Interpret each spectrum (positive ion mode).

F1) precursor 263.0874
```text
{84.0440, 1.00} [C4H6NO+ loss of C5H9NO6]
{88.0389, 0.81} [C3H6NO2+ loss of C6H9NO5]
{130.0500, 0.80} [C5H8NO3+ loss of C4H7NO4]
{148.0604, 0.71} [C5H10NO4+ loss of C4H5NO3]
{136.0394, 0.66} [C7H6NO2+ loss of C2H9NO5]
{185.0564, 0.65} [C7H9N2O4+ loss of C2H6O3]
{70.0287, 0.51} [C3H4NO+ loss of C6H11NO6]
{102.0548, 0.46} [C4H8NO2+ loss of C5H7NO5]
{164.0368, 0.28}
{56.0489, 0.15}
{182.0454, 0.14} [C8H8NO4+ loss of CH7NO3]
{203.0658, 0.13} [C7H11N2O5+ loss of C2H4O2]
{97.0399, 0.11}
{85.0284, 0.09} [C4H5O2+ loss of C5H10N2O5]
{165.0374, 0.09}
{209.0555, 0.09}
{46.0279, 0.09}
{134.0452, 0.08}
{99.0086, 0.07}
{118.0876, 0.07}
{60.0429, 0.07}
{131.0538, 0.07}
{87.0561, 0.07}
{147.0770, 0.07}
{199.0712, 0.07} [C8H11N2O4+ loss of CH2O2 + H2O]
{74.0243, 0.06}
{159.0803, 0.06}
{157.0639, 0.06}
```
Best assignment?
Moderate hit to Asp-Glu, NC(CC(=O)O)C(O)=NC(CCC(=O)O)C(=O)O; C9H14N2O7 as [M+H]+. The formula is firmer than the structure. Elutes at 1.3 min.

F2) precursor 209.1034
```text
{110.0718, 1.00} [C5H8N3+ loss of C4H5NO2]
{82.0521, 0.37}
{136.0878, 0.30} [C7H10N3+ loss of C2H3NO2]
{209.1041, 0.29} [precursor]
{83.0600, 0.24} [C4H7N2+ loss of C5H6N2O2]
{81.0444, 0.24} [C4H5N2+ loss of C5H8N2O2]
{181.1091, 0.21} [C8H13N4O+ loss of CO]
{166.0606, 0.12} [C7H8N3O2+ loss of C2H5N]
{93.0449, 0.11} [C5H5N2+ loss of C4H8N2O2]
{95.0609, 0.10} [C5H7N2+ loss of C4H6N2O2]
{138.0660, 0.07} [C6H8N3O+ loss of C3H5NO]
{56.0486, 0.06} [C3H6N+ loss of C6H7N3O2]
{192.0785, 0.05}
{111.0765, 0.04}
{70.0645, 0.04} [C4H8N+ loss of C5H5N3O2]
{54.0335, 0.03} [C3H4N+ loss of C6H9N3O2]
{164.0807, 0.03}
{55.0409, 0.03}
{167.0628, 0.02}
{123.0563, 0.02} [C6H7N2O+ loss of C3H6N2O]
{109.0648, 0.02}
{121.0401, 0.02} [C6H5N2O+ loss of C3H8N2O]
```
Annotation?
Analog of Cyclo(his-pro) (O=C1NC(Cc2cnc[nH]2)C(=O)N2CCCC12); mass difference -26.0157, -C2H2. Ion C9H13N4O2+, neutral C9H12N4O2. Likely change: C2H2 fewer. The link is tentative. Elutes at 1.3 min.

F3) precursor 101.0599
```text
{55.0537, 1.00} [C4H7+ loss of CH2O2]
{59.0487, 0.41} [C3H7O+ loss of C2H2O]
{56.0491, 0.38}
{101.0602, 0.24} [precursor]
{83.0487, 0.24} [C5H7O+ loss of H2O]
{72.0804, 0.07}
{57.0327, 0.07} [C3H5O+ loss of C2H4O]
{57.0521, 0.04}
{55.0173, 0.02}
{73.0643, 0.02}
{84.0810, 0.02}
```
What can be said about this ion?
C5H9O2+; most likely C5H8O2 as [M+H]+. No structure assigned. (p = 0.98). Elutes at 1.3 min.
Candidates for C5H8O2 [M+H]+, with the chance of each: 5-valerolactone, O=C1CCCCO1 (0.49) | 4-pentenoic acid, C=CCCC(=O)O (0.05) | Gamma-Valerolactone, CC1CCC(=O)O1 (0.05) | Glutaraldehyde, O=CCCCC=O (0.03) | other (0.38)

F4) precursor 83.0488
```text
{55.0537, 1.00} [C4H7+ loss of CO]
{56.0477, 0.51}
{69.0555, 0.14}
{67.0429, 0.13}
```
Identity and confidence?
The ion is C5H7O+. This ion alone may not settle the call. (p = 0.98). Elutes at 1.3 min.

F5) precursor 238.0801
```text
{84.0802, 1.00} [C5H10N+ loss of C3H3N2NaO4]
{238.0801, 0.49} [precursor]
{70.0648, 0.46} [C4H8N+ loss of C4H5N2NaO4]
{129.1025, 0.41} [C6H13N2O+ loss of C2NNaO3]
{72.0805, 0.35} [C4H10N+ loss of C4H3N2NaO4]
{118.0880, 0.25}
{120.9972, 0.22}
{195.0935, 0.20}
{110.0721, 0.20} [C5H8N3+ loss of C3H5NaO4]
{147.1144, 0.19}
{56.0493, 0.19} [C3H6N+ loss of C5H7N2NaO4]
{60.0443, 0.18} [C2H6NO+ loss of C6H7N2NaO3]
{86.9890, 0.16}
{74.0592, 0.16} [C3H8NO+ loss of C5H5N2NaO3]
{73.0295, 0.15} [C3H5O2+ loss of C5H8N3NaO2]
{80.9475, 0.14}
{85.0835, 0.14}
{120.0905, 0.12}
{156.0128, 0.12}
{88.0379, 0.11}
{132.0137, 0.11}
{221.0120, 0.11}
{192.0322, 0.10}
{176.1254, 0.10}
{102.9858, 0.10}
{84.0474, 0.10}
{111.0529, 0.10} [C3H8N2NaO+ loss of C5H5NO3]
{148.9910, 0.10}
```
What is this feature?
The ion is C8H13N3NaO4+. This ion alone may not settle the call. (p = 0.96). Elutes at 1.3 min.

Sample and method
Organism: Pseudomonas aeruginosa
Acquired on: timsTOF Pro
This injection: strain: isolate F2165; material: bacterial cell pellet; time: grown to OD600 about 2; medium: LB medium; extract: methanol; method: reversed-phase C18 LC-MS, ESI positive, timsTOF Pro
Project: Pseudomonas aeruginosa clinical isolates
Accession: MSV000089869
